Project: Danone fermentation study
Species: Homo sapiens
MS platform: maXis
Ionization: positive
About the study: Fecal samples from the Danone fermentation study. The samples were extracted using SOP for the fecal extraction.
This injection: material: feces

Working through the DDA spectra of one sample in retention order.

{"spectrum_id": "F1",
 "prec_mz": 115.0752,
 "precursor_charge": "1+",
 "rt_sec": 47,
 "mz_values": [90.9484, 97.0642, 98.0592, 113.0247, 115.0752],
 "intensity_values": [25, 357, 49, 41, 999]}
C6H11O2+; most likely C6H10O2 as [M+H]+. No structure assigned. Estimated probability 0.93.
Structure candidates for C6H10O2 [M+H]+, most likely first: 0.30 Gamma-Caprolactone, CCC1CCC(=O)O1; 0.70 none of these
Fragment ions: 97.0642 = C6H9O+; 115.0752 = C6H11O2+ (precursor)

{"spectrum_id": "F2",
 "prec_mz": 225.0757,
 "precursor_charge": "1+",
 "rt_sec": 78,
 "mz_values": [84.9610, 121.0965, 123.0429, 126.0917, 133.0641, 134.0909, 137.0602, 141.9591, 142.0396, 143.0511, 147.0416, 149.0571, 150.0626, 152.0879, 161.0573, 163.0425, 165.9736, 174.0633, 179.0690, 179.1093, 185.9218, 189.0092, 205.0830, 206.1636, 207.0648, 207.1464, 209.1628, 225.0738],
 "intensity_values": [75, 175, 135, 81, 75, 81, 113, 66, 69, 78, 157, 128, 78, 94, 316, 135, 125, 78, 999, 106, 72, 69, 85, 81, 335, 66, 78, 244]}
The ion is C11H13O5+. Estimated probability 0.99.
Fragment ions: 123.0429 = C7H7O2+; 133.0641 = C9H9O+; 137.0602 = C8H9O2+; 179.0690 = C10H11O3+; 207.0648 = C11H11O4+; 225.0738 = C11H13O5+ (precursor)

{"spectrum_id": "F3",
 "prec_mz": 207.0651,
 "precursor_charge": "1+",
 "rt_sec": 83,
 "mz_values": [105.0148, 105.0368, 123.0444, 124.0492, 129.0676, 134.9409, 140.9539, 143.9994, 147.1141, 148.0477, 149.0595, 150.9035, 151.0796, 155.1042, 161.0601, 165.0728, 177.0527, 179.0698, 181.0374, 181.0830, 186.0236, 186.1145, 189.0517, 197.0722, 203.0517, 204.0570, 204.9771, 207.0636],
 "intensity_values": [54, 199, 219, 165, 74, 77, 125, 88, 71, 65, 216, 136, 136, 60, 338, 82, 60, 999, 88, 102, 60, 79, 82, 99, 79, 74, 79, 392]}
The ion is C11H11O4+. Estimated probability 1.00.
Fragment ions: 123.0444 = C7H7O2+; 149.0595 = C9H9O2+; 161.0601 = C10H9O2+; 179.0698 = C10H11O3+; 207.0636 = C11H11O4+ (precursor)

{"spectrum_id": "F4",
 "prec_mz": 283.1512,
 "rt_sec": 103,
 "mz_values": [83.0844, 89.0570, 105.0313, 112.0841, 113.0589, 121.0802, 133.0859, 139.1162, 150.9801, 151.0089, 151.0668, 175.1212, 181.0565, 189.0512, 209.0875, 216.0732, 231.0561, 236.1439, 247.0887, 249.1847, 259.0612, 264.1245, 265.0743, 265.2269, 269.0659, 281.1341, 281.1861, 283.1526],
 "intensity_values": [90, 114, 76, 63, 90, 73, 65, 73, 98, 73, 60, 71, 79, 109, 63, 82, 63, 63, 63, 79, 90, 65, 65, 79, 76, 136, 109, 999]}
Unassigned.

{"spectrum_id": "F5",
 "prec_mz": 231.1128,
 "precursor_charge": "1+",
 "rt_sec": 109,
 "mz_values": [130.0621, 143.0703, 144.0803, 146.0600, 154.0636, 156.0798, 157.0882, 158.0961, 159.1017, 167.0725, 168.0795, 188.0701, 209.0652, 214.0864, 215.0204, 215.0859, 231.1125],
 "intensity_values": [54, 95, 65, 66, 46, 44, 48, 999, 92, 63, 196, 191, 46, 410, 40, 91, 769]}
Formula C13H14N2O2, ion [M+H]+. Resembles Tetrahydroharman-3-carboxylic acid (CC1NC(C(=O)O)Cc2c1[nH]c1ccccc21) but not peak for peak; possibly an isomer. Compound class: Alkaloids and derivatives / Harmala alkaloids.
Fragment ions: 144.0803 = C10H10N+; 146.0600 = C9H8NO+; 158.0961 = C11H12N+; 168.0795 = C12H10N+; 188.0701 = C11H10NO2+; 214.0864 = C13H12NO2+; 231.1125 = C13H15N2O2+ (precursor)

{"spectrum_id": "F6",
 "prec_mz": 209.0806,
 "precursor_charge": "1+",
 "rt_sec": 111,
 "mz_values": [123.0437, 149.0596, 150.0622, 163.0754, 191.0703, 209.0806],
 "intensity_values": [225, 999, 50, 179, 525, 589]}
The ion is C11H13O4+. Estimated probability 1.00.
Fragment ions: 123.0437 = C7H7O2+; 149.0596 = C9H9O2+; 163.0754 = C10H11O2+; 191.0703 = C11H11O3+; 209.0806 = C11H13O4+ (precursor)

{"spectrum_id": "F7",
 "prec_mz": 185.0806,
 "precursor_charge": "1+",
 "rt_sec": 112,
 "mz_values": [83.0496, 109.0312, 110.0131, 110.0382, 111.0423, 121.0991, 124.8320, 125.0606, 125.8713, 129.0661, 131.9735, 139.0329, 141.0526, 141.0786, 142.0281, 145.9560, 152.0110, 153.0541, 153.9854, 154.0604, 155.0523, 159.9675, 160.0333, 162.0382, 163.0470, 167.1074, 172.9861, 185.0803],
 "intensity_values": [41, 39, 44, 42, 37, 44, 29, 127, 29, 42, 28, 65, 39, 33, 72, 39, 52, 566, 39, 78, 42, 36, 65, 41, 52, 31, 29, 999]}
C9H13O4+; most likely C9H12O4 as [M+H]+. No structure assigned. Estimated probability 0.91.
Structure candidates for C9H12O4 [M+H]+, most likely first: 0.11 3,4,5-Trimethoxyphenol, COc1cc(O)cc(OC)c1OC; 0.05 2,4,5-trimethoxyphenol, COc1cc(OC)c(OC)cc1O; 0.84 none of these
Fragment ions: 83.0496 = C5H7O+; 153.0541 = C8H9O3+; 185.0803 = C9H13O4+ (precursor)

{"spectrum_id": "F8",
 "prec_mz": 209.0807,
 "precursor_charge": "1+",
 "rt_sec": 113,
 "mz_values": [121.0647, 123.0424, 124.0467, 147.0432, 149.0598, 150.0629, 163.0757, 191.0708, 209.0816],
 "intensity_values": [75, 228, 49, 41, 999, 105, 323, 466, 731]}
The ion is C11H13O4+. Estimated probability 1.00.
Fragment ions: 121.0647 = C8H9O+; 147.0432 = C9H7O2+; 149.0598 = C9H9O2+; 163.0757 = C10H11O2+; 191.0708 = C11H11O3+; 209.0816 = C11H13O4+ (precursor)
